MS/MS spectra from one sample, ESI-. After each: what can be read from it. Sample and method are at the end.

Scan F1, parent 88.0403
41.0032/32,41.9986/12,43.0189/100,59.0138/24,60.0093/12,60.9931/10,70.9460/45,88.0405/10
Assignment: Ion C3H6NO2-, likely [M-H]- of C3H7NO2; structure open. (p = 1.00). tR 2.4 min. Energy setting: 30.
Ranked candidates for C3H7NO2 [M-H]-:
  beta-Alanine, NCCC(=O)O: 0.09
  Alanine, CC(N)C(=O)O: 0.06
  something else: 0.85
Fragment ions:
  41.0032 = C2HO-
  41.9986 = CNO-
  43.0189 = C2H3O-
  59.0138 = C2H3O2-
  60.0093 = CH2NO2-
  88.0405 = C3H6NO2- precursor

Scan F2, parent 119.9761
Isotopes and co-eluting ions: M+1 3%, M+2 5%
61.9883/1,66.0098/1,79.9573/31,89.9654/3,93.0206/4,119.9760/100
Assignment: Ion C2H2NO3S-, likely [M-H]- of C2H3NO3S; structure open. (p = 0.99). tR 2.3 min. Energy setting: 30.
Ranked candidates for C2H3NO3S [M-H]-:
  cyanomethanesulfonic acid, N#CCS(=O)(=O)O: 0.28
  1H-azirine-2-sulfonic acid, O=S(=O)(O)C1=CN1: 0.03
  something else: 0.69
Fragment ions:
  89.9654 = CNO2S-
  119.9760 = C2H2NO3S- precursor

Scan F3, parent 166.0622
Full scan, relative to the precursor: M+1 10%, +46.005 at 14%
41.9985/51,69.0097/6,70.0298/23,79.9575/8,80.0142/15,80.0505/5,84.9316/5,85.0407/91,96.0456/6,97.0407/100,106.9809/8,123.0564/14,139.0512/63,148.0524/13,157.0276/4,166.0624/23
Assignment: Ion C7H8N3O2-, likely [M-H]- of C7H9N3O2; structure open. (p = 0.92). tR 2.4 min. Energy setting: 30.
Fragment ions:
  41.9985 = CNO-
  69.0097 = C2HN2O-
  70.0298 = C3H4NO-
  80.0142 = C4H2NO-
  80.0505 = C5H6N-
  85.0407 = C3H5N2O-
  96.0456 = C5H6NO-
  97.0407 = C4H5N2O-
  123.0564 = C6H7N2O-
  139.0512 = C6H7N2O2-
  148.0524 = C7H6N3O-
  166.0624 = C7H8N3O2- precursor

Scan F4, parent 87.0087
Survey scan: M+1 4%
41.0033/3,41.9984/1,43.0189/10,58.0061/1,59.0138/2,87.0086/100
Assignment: Composition C3H3O3-; not identified further. (p = 1.00). tR 2.5 min. Energy setting: 30.
Fragment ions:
  41.0033 = C2HO-
  43.0189 = C2H3O-
  59.0138 = C2H3O2-
  87.0086 = C3H3O3- precursor

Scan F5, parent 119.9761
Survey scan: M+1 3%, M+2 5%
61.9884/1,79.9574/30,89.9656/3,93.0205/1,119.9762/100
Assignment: Ion C2H2NO3S-, likely [M-H]- of C2H3NO3S; structure open. (p = 0.96). tR 2.4 min. Energy setting: 30.
Ranked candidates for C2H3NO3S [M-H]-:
  cyanomethanesulfonic acid, N#CCS(=O)(=O)O: 0.33
  1H-azirine-2-sulfonic acid, O=S(=O)(O)C1=CN1: 0.04
  N-(oxomethylidene)methanesulfonamide, CS(=O)(=O)N=C=O: 0.03
  methyl azanylidynemethanesulfonate, COS(=O)(=O)C#N: 0.03
  something else: 0.57
Fragment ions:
  89.9656 = CNO2S-
  119.9762 = C2H2NO3S- precursor

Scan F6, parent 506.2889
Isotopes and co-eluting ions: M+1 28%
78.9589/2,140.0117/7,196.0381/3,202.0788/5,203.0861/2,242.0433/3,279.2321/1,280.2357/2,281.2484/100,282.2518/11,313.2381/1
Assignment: Ion C24H45NO8P-, likely [M-H]- of C24H46NO8P; structure open. Likely class: Glycerophospholipids. (p = 0.98). tR 2.4 min. Energy setting: 30.
Ranked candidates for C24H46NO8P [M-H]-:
  CCCCCCCCC=CCCCCCCCC(=O)OCC(COP(=O)(O)OCCN)OC=O (in silico): 0.15
  CCCCCCCCC=CCCCCCCCC(=O)OC(COC=O)COP(=O)(O)OCCN (in silico): 0.08
  something else: 0.77
Fragment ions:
  140.0117 = C2H7NO4P-
  281.2484 = C18H33O2-

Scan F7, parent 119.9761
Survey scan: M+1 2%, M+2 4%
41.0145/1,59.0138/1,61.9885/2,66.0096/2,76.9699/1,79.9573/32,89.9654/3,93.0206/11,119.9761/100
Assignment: Ion C2H2NO3S-, likely [M-H]- of C2H3NO3S; structure open. (p = 0.97). tR 2.5 min. Energy setting: 30.
Ranked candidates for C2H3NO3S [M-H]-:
  cyanomethanesulfonic acid, N#CCS(=O)(=O)O: 0.42
  N-(oxomethylidene)methanesulfonamide, CS(=O)(=O)N=C=O: 0.07
  methyl azanylidynemethanesulfonate, COS(=O)(=O)C#N: 0.07
  1H-azirine-2-sulfonic acid, O=S(=O)(O)C1=CN1: 0.04
  something else: 0.40
Fragment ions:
  89.9654 = CNO2S-
  119.9761 = C2H2NO3S- precursor

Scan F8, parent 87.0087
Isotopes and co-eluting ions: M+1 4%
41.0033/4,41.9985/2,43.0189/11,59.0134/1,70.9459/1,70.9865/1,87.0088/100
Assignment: Composition C3H3O3-; not identified further. (p = 1.00). tR 2.4 min. Energy setting: 30.
Fragment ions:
  41.0033 = C2HO-
  43.0189 = C2H3O-
  59.0134 = C2H3O2-
  87.0088 = C3H3O3- precursor

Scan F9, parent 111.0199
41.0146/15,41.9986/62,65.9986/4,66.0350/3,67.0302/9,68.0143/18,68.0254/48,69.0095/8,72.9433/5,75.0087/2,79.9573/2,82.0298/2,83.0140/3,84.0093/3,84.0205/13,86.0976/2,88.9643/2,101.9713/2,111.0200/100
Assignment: Composition C4H3N2O2-; not identified further. (p = 1.00). tR 2.3 min. Energy setting: 30.
Fragment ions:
  41.9986 = CNO-
  65.9986 = C3NO-
  67.0302 = C3H3N2-
  68.0143 = C3H2NO-
  69.0095 = C2HN2O-
  84.0093 = C3H2NO2-
  111.0200 = C4H3N2O2- precursor

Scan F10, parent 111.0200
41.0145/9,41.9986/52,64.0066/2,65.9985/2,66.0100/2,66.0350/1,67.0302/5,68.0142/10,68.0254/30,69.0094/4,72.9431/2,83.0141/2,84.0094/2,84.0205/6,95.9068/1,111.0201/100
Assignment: Ion C4H3N2O2-, likely [M-H]- of C4H4N2O2; structure open. (p = 1.00). tR 2.5 min. Energy setting: 30.
Ranked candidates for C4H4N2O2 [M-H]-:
  Uracil, O=c1cc[nH]c(=O)[nH]1: 0.10
  4-hydroxy-1H-pyrimidin-6-one, O=c1cc(O)nc[nH]1: 0.10
  something else: 0.80
Fragment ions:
  41.9986 = CNO-
  65.9985 = C3NO-
  67.0302 = C3H3N2-
  68.0142 = C3H2NO-
  69.0094 = C2HN2O-
  111.0201 = C4H3N2O2- precursor

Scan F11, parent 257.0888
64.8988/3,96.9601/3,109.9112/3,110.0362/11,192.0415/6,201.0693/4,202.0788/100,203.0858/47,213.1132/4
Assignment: Unassigned. tR 2.6 min. Energy setting: 30.

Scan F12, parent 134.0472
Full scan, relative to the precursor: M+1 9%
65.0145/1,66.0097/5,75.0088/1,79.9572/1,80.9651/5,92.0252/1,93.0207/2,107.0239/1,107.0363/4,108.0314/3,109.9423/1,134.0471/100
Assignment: Ion C5H4N5-, likely [M-H]- of C5H5N5; structure open. (p = 0.98). tR 2.4 min. Energy setting: 30.
Fragment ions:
  65.0145 = C3HN2-
  92.0252 = C4H2N3-
  107.0363 = C4H3N4-
  134.0471 = C5H4N5- precursor

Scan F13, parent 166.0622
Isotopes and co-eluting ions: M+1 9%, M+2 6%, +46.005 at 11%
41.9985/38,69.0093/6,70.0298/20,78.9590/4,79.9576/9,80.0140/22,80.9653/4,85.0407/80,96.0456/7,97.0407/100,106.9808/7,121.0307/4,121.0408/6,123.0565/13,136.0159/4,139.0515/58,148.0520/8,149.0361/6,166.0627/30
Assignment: Composition C7H8N3O2-; not identified further. (p = 0.99). tR 2.5 min. Energy setting: 30.
Fragment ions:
  41.9985 = CNO-
  69.0093 = C2HN2O-
  70.0298 = C3H4NO-
  80.0140 = C4H2NO-
  85.0407 = C3H5N2O-
  96.0456 = C5H6NO-
  97.0407 = C4H5N2O-
  121.0408 = C6H5N2O-
  123.0565 = C6H7N2O-
  139.0515 = C6H7N2O2-
  148.0520 = C7H6N3O-
  149.0361 = C7H5N2O2-
  166.0627 = C7H8N3O2- precursor

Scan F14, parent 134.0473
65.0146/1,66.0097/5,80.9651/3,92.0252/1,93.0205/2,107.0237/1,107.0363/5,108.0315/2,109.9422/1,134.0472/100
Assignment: Ion C5H4N5-, likely [M-H]- of C5H5N5; structure open. (p = 0.98). tR 2.3 min. Energy setting: 30.
Fragment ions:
  65.0146 = C3HN2-
  92.0252 = C4H2N3-
  107.0363 = C4H3N4-
  134.0472 = C5H4N5- precursor

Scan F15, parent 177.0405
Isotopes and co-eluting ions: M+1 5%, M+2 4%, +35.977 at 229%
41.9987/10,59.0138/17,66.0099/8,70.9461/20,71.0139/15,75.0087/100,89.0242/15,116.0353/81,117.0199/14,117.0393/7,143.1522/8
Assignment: Composition C6H9O6-; not identified further. (p = 1.00). tR 2.3 min. Energy setting: 30.
Fragment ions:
  59.0138 = C2H3O2-
  71.0139 = C3H3O2-
  75.0087 = C2H3O3-
  89.0242 = C3H5O3-
  117.0199 = C4H5O4-

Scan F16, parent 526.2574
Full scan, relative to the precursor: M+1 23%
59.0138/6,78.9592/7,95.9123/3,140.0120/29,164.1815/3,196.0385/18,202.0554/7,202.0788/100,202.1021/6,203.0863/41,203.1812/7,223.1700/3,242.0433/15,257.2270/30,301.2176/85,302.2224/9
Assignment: Ion C26H41NO8P-, likely [M-H]- of C26H42NO8P; structure open. Likely class: Glycerophospholipids. (p = 0.83). tR 2.6 min. Energy setting: 30.
Ranked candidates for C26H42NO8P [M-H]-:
  CCC=CCC=CCC=CCC=CCC=CCCCC(=O)OC(COC=O)COP(=O)(O)OCCN (in silico): 0.09
  CCC=CCC=CCC=CCC=CCC=CCCCC(=O)OCC(COP(=O)(O)OCCN)OC=O (in silico): 0.07
  something else: 0.84
Fragment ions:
  59.0138 = C2H3O2-
  78.9592 = O3P-
  140.0120 = C2H7NO4P-
  196.0385 = C5H11NO5P-
  203.1812 = C15H23-
  242.0433 = C6H13NO7P-
  257.2270 = C19H29-
  301.2176 = C20H29O2-

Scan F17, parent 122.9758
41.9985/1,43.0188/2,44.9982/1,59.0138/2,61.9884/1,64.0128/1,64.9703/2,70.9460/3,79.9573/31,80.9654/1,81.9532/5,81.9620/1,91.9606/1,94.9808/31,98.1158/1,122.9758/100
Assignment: Ion C2H3O4S-, likely [M-H]- of C2H4O4S; structure open. Likely class: Organic sulfonic acids and derivatives. (p = 0.96). tR 2.3 min. Energy setting: 30.
Ranked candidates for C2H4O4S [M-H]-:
  Sulfoacetaldehyde, O=CCS(=O)(=O)O: 0.48
  oxirane-2-sulfonic acid, O=S(=O)(O)C1CO1: 0.04
  something else: 0.48
Fragment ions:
  43.0188 = C2H3O-
  59.0138 = C2H3O2-
  64.9703 = HO2S-
  94.9808 = CH3O3S-
  122.9758 = C2H3O4S- precursor

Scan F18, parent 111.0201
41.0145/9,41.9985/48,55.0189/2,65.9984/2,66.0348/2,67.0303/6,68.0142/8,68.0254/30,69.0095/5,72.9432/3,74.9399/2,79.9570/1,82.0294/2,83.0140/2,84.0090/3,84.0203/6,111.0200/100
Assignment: Ion C4H3N2O2-, likely [M-H]- of C4H4N2O2; structure open. (p = 1.00). tR 2.4 min. Energy setting: 30.
Ranked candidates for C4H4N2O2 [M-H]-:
  Uracil, O=c1cc[nH]c(=O)[nH]1: 0.19
  4-hydroxy-1H-pyrimidin-6-one, O=c1cc(O)nc[nH]1: 0.11
  something else: 0.70
Fragment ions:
  41.9985 = CNO-
  65.9984 = C3NO-
  67.0303 = C3H3N2-
  68.0142 = C3H2NO-
  69.0095 = C2HN2O-
  84.0090 = C3H2NO2-
  111.0200 = C4H3N2O2- precursor

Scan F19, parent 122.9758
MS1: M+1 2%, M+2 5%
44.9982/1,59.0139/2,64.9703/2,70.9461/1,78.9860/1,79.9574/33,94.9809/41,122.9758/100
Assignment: Ion C2H3O4S-, likely [M-H]- of C2H4O4S; structure open. (p = 0.98). tR 2.5 min. Energy setting: 30.
Ranked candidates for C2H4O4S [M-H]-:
  Sulfoacetaldehyde, O=CCS(=O)(=O)O: 0.48
  oxirane-2-sulfonic acid, O=S(=O)(O)C1CO1: 0.04
  something else: 0.48
Fragment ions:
  64.9703 = HO2S-
  94.9809 = CH3O3S-
  122.9758 = C2H3O4S- precursor

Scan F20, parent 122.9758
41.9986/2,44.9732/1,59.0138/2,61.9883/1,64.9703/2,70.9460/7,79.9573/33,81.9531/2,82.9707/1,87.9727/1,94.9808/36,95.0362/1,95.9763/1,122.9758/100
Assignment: Ion C2H3O4S-, likely [M-H]- of C2H4O4S; structure open. Likely class: Organic sulfonic acids and derivatives. (p = 0.96). tR 2.4 min. Energy setting: 30.
Ranked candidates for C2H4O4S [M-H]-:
  Sulfoacetaldehyde, O=CCS(=O)(=O)O: 0.48
  oxirane-2-sulfonic acid, O=S(=O)(O)C1CO1: 0.04
  something else: 0.48
Fragment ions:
  59.0138 = C2H3O2-
  64.9703 = HO2S-
  94.9808 = CH3O3S-
  122.9758 = C2H3O4S- precursor

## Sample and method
Mass spectrometer: Thermo Orbitrap Exploris 120
Sample metadata: run type: pooled QC; material: Tumor cells; chromatography: HILIC; ACQUITY UPLC BEH Amide (150 x 2.1 mm, 1.7 μm)
Study: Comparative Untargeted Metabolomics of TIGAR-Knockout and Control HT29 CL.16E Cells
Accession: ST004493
